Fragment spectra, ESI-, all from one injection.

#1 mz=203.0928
59.0139 [24] "C2H3O2- loss of C7H12O3"
97.0657 [3]
123.0454 [4]
125.0421 [2]
131.0904 [4]
141.0921 [42] "C8H13O2- loss of CH2O3"
143.0712 [100] "C7H11O3- loss of C2H4O2"
144.0749 [3]
185.0815 [10] "C9H13O4- loss of H2O"
188.8931 [3]
203.0927 [47] "precursor"
The ion is C9H15O5-. Eluted at 5.6 min. CE 30.

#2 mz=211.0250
53.9336 [3]
108.0217 [30] "C6H4O2-•"
123.0453 [21] "C7H7O2- loss of C2O4"
137.0246 [3]
151.0403 [3]
152.0116 [100] "C7H4O4-•"
152.0478 [4]
167.0224 [3]
167.0349 [20] "C8H7O4- loss of CO2"
196.0012 [8]
196.0379 [8]
211.0250 [77] "precursor"
The ion is C9H7O6-. Likely class: Benzene and substituted derivatives. Eluted at 5.7 min. CE 30.

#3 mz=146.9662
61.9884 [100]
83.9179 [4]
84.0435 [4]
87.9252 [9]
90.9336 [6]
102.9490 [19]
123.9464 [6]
Not annotated. Eluted at 5.7 min. CE 30.

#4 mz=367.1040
69.0092 [1]
69.0124 [2]
87.0088 [1]
93.0347 [6] "C6H5O-"
111.0449 [3] "C6H7O2-"
134.0373 [42] "C8H6O2-•"
137.0241 [2]
149.0611 [7] "C9H9O2- (piece *C=Cc1ccc(O)c(OC)c1)"
155.0348 [2] "C7H7O4-"
173.0454 [11] "C7H9O5- (piece *C1CC(O)(C(=O)O)CC(O)C1O)"
178.0272 [4]
193.0506 [100] "C10H9O4- (piece *OC(=O)C=Cc1ccc(O)c(OC)c1)"
194.0533 [4]
274.9812 [1]
367.1039 [34] "precursor"
3-O-Feruloylquinic acid, C17H20O9, [M-H]-, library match (level 2). SMILES Oc1ccc(C=CC(=O)OC2CC(O)(C(=O)O)CC(O)C2O)cc1OC Regioisomers cannot be ruled out by MS2. Eluted at 5.8 min. CE 30.

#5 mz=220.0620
72.9930 [6] "C2HO3- loss of C9H9NO"
75.0086 [11] "C2H3O3- loss of C9H7NO"
130.0664 [17] "C9H8N- loss of C2H2O4"
132.0456 [31] "C8H6NO- loss of C3H4O3"
144.0453 [10] "C9H6NO- loss of C2H4O3"
152.0061 [5]
158.0612 [36] "C10H8NO- loss of CH2O3"
174.0566 [7] "C10H8NO2- loss of CH2O2"
176.0719 [22]
202.0521 [9]
220.0614 [100] "precursor"
Level 3: related to the [M-H]- ion of Indolelactic acid, O=C(O)C(O)Cc1c[nH]c2ccccc12, with +O (+15.9949 Da). Ion C11H10NO4-, neutral C11H11NO4. The scaffold is a hypothesis. Eluted at 5.8 min. CE 30.

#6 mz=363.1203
61.9883 [3]
108.0457 [3]
123.0326 [2]
136.0767 [15] "C8H10NO-"
138.0559 [40] "C7H8NO2-"
165.0553 [3]
167.0342 [2]
182.0468 [3]
214.1240 [2]
227.0828 [3]
235.0047 [2]
242.1063 [10]
257.1295 [100] "C15H17N2O2- loss of C2H2O5"
257.1575 [3]
258.1324 [4]
287.1030 [2]
345.1090 [31] "C17H17N2O6- loss of H2O"
363.1183 [13] "precursor"
Ion formula probably C17H19N2O7-. Eluted at 5.8 min. CE 30.

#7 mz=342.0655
59.0140 [2]
128.0353 [2]
135.0451 [17] "C8H7O2-"
136.0484 [1]
151.0220 [1]
153.0019 [2]
169.0332 [3]
213.0227 [100] "C9H9O4S- loss of C5H7NO3"
214.0265 [3]
342.0667 [9] "precursor"
Likely formula C14H17NO7S ([M-H]-, ion C14H16NO7S-). Eluted at 5.9 min. CE 30.

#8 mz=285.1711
51.0021 [1]
71.0502 [1] "C4H7O-"
83.0502 [1] "C5H7O-"
83.1130 [1]
101.0607 [1] "C5H9O2- loss of C10H16O3"
113.0972 [1] "C7H13O- loss of C8H12O4"
139.0765 [1] "C8H11O2- loss of C7H14O3"
139.1126 [2] "C9H15O- loss of C6H10O4"
285.1707 [100] "precursor"
Likely formula C15H26O5 ([M-H]-, ion C15H25O5-). Eluted at 5.9 min. CE 30.

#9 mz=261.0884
58.0299 [15] "C2H4NO-"
74.0250 [3] "C2H4NO2- loss of C11H9NO2"
79.9575 [3]
84.0455 [3] "C4H6NO- loss of C9H7NO3"
91.0553 [31] "C7H7- loss of C6H6N2O4"
114.0561 [52] "C5H8NO2- loss of C8H5NO2"
116.0354 [3] "C4H6NO3- loss of C9H7NO"
128.0355 [7] "C5H6NO3- loss of C8H7NO"
131.0377 [14] "C8H5NO-•"
132.0454 [8] "C8H6NO- loss of C5H7NO3"
146.0612 [5] "C9H8NO- loss of C4H5NO3"
157.0769 [13] "C10H9N2- loss of C3H4O4"
158.0611 [24] "C10H8NO- loss of C3H5NO3"
175.0876 [22] "C10H11N2O- loss of C3H2O3"
189.0673 [3] "C10H9N2O2- loss of C3H4O2"
217.0992 [5] "C12H13N2O2- loss of CO2"
219.0776 [28] "C11H11N2O3- loss of C2H2O"
261.0885 [100] "precursor"
Likely formula C13H14N2O4 ([M-H]-, ion C13H13N2O4-). Eluted at 5.9 min. CE 30.
Chance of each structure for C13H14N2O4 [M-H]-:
- 2-acetamido-3-(5-hydroxy-1H-indol-3-yl)propanoic acid, CC(=O)NC(Cc1c[nH]c2ccc(O)cc12)C(=O)O: 10%
- CC(=O)N1C(C(=O)O)CC2(O)c3ccccc3NC12: 3%
- none of these: 87%

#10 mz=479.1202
137.0245 [17] "C7H5O3-"
138.0326 [11] "C7H6O3-•"
149.0244 [100] "C8H5O3-"
153.0201 [13] "C7H5O4-"
164.0119 [12]
165.0191 [33] "C8H5O4-"
192.0067 [39]
193.0140 [19] "C9H5O5-"
299.0207 [20]
309.8201 [5]
314.0433 [25] "C16H10O7-•"
325.0568 [55] "C14H13O9- loss of C8H10O3"
328.0591 [5]
329.0665 [92] "C17H13O7- loss of C5H10O5"
346.0697 [8]
347.0767 [32] "C17H15O8- loss of C5H8O4"
441.1974 [5]
479.1179 [43] "precursor"
Likely formula C22H24O12 ([M-H]-, ion C22H23O12-). Eluted at 5.9 min. CE 30.

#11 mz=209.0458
53.9679 [1]
72.9931 [18] "C2HO3- loss of C8H8O2"
79.9573 [5]
93.1293 [1]
95.0138 [2]
114.0381 [3]
119.0499 [6] "C8H7O- loss of C2H2O4"
121.0293 [4] "C7H5O2- loss of C3H4O3"
135.0449 [5] "C8H7O2- loss of C2H2O3"
147.0450 [30] "C9H7O2- loss of CH2O3"
163.0404 [3]
176.0719 [5]
191.0350 [100] "C10H7O4- loss of H2O"
192.0389 [6]
194.0218 [3]
209.0456 [54] "precursor"
Likely formula C10H10O5 ([M-H]-, ion C10H9O5-). Eluted at 5.9 min. CE 30.
Chance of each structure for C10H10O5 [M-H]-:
- Cerberic acid B, O=C(O)c1cccc(CC(O)C(=O)O)c1: 7%
- 4-(2-carboxy-2-hydroxyethyl)benzoic acid, O=C(O)c1ccc(CC(O)C(=O)O)cc1 (in silico): 3%
- none of these: 90%

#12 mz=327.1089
59.0140 [22] "C2H3O2-"
67.0302 [2]
71.0139 [16] "C3H3O2-"
89.0243 [21] "C3H5O3-"
96.9598 [4]
101.0244 [17] "C4H5O3-"
113.0243 [6] "C5H5O3-"
116.0715 [3]
119.0348 [15] "C4H7O4-"
119.0501 [4] "C8H7O-"
147.0452 [77] "C9H7O2- loss of C6H12O6"
165.0552 [5] "C9H9O3- loss of C6H10O5"
316.6766 [2]
327.1088 [100] "precursor"
Likely formula C15H20O8 ([M-H]-, ion C15H19O8-). Eluted at 5.9 min. CE 30.
Chance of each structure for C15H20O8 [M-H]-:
- O=C(O)C(Cc1ccccc1)OC1OC(CO)C(O)C(O)C1O (in silico): 22%
- none of these: 78%

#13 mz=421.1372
68.0985 [6]
212.0828 [10] "C12H10N3O-"
240.0653 [1]
241.0743 [2]
255.0665 [2]
255.0888 [100] "C13H11N4O2- loss of C5H10O6"
255.1163 [2]
256.0932 [5]
258.1190 [1]
375.1313 [17] "C17H19N4O6- loss of CH2O2"
376.1375 [1]
The ion is C18H21N4O8-. Likely class: Pteridines and derivatives. Eluted at 5.9 min. CE 30.

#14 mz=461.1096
68.0007 [13]
239.7677 [2]
254.0220 [5]
270.0172 [5]
271.0240 [4]
285.0401 [3]
298.0101 [3]
299.0208 [9]
313.0357 [64] "C16H9O7- loss of C6H12O4"
314.0424 [19] "C16H10O7-•"
328.0181 [2]
328.0588 [100] "C17H12O7-•"
328.0989 [3]
329.0663 [62] "C17H13O7- loss of C5H8O4"
330.0704 [2]
330.8428 [2]
343.0831 [2]
461.1097 [51] "precursor"
Likely formula C22H22O11 ([M-H]-, ion C22H21O11-). Eluted at 5.9 min. CE 30.

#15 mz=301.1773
59.0138 [2]
74.0247 [6] "C2H4NO2-"
126.0926 [2]
130.0873 [100] "C6H12NO2- loss of C8H13NO3"
131.0907 [2]
141.1024 [2]
156.9080 [2]
169.0983 [27] "C8H13N2O2- loss of C6H12O3"
184.1706 [2]
257.1872 [1]
283.1664 [23] "C14H23N2O4- loss of H2O"
298.2031 [2]
301.1770 [40] "precursor"
Likely formula C14H26N2O5 ([M-H]-, ion C14H25N2O5-). Eluted at 6.0 min. CE 30.

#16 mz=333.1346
68.0721 [4]
68.0760 [4]
81.0344 [3] "C5H5O-"
109.0290 [2] "C6H5O2-"
123.0450 [18] "C7H7O2-"
149.0607 [2] "C9H9O2- loss of C9H12O4"
161.0605 [3] "C10H9O2- loss of C8H12O4"
165.0556 [3] "C9H9O3- loss of C9H12O3"
227.0728 [2]
243.1030 [2] "C15H15O3- loss of C3H6O3"
245.0817 [4] "C14H13O4- loss of C4H8O2"
249.1150 [2]
273.1135 [2] "C16H17O4- loss of C2H4O2"
275.0922 [13] "C15H15O5- loss of C3H6O"
285.1136 [4] "C17H17O4- loss of CH4O2"
303.1234 [6] "C17H19O5- loss of CH2O"
315.1246 [5] "C18H19O5- loss of H2O"
333.1342 [100] "precursor"
Likely formula C18H22O6 ([M-H]-, ion C18H21O6-). Eluted at 6.0 min. CE 30.
Chance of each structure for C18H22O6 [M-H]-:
- OCC(Cc1cc(O)cc(O)c1)C(CO)Cc1cc(O)cc(O)c1 (in silico): 16%
- none of these: 84%

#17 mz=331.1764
51.0288 [24]
51.8974 [21]
185.9283 [26]
285.1708 [100] "C15H25O5- loss of CH2O2"
331.1781 [24] "precursor"
The ion is C16H27O7-. Eluted at 6.0 min. CE 30.

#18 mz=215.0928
51.9695 [8]
59.0138 [18] "C2H3O2- loss of C8H12O3"
61.9884 [63]
69.9493 [8]
73.0295 [100] "C3H5O2- loss of C7H10O3"
97.0657 [13] "C6H9O- loss of C4H6O4"
99.0085 [35] "C4H3O3- loss of C6H12O2"
122.8944 [45]
127.1129 [8] "C8H15O- loss of C2O4"
131.0713 [20] "C6H11O3- loss of C4H4O2"
135.0815 [8] "C9H11O- loss of CH4O4"
144.0092 [14]
153.0922 [48] "C9H13O2- loss of CH2O3"
159.9361 [9]
171.1033 [48] "C9H15O3- loss of CO2"
186.8980 [46]
197.0826 [42] "C10H13O4- loss of H2O"
215.0925 [58] "precursor"
The ion is C10H15O5-. Eluted at 6.0 min. CE 30.

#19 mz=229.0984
72.0092 [16] "C2H2NO2- loss of C11H11N"
91.9941 [14]
92.0507 [96] "C6H6N- loss of C7H7NO2"
96.9698 [26]
100.0405 [58] "C4H6NO2- loss of C9H7N"
102.8974 [14]
116.0505 [38] "C8H6N- loss of C5H7NO2"
183.0928 [28] "C12H11N2- loss of CH2O2"
185.1084 [100] "C12H13N2- loss of CO2"
229.0983 [91] "precursor"
The ion is C13H13N2O2-. Eluted at 6.1 min. CE 30.

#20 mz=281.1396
57.0344 [5] "C3H5O-"
83.0500 [7] "C5H7O- loss of C10H14O4"
87.0087 [3] "C3H3O3- loss of C12H18O2"
123.0814 [22] "C8H11O- loss of C7H10O4"
144.0779 [4]
171.1179 [31] "C13H15- loss of C2H6O5"
189.1286 [9] "C13H17O- loss of C2H4O4"
199.9134 [3]
201.1292 [9] "C14H17O- loss of CH4O4"
207.1393 [7] "C13H19O2- loss of C2H2O3"
216.2178 [3]
231.7322 [4]
237.1496 [53] "C14H21O3- loss of CO2"
281.1395 [100] "precursor"
Likely formula C15H22O5 ([M-H]-, ion C15H21O5-). Eluted at 6.1 min. CE 30.
Chance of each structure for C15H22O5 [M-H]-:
- CC(C=CC1(O)C2(C)COC1(C)CC(O)C2)=CC(=O)O: 39%
- CC1(CO)CC2C(O)C3COC(=O)C3=CC(C)(O)C2C1: 6%
- none of these: 55%

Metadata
Instrument: Thermo Scientific Q Exactive Plus
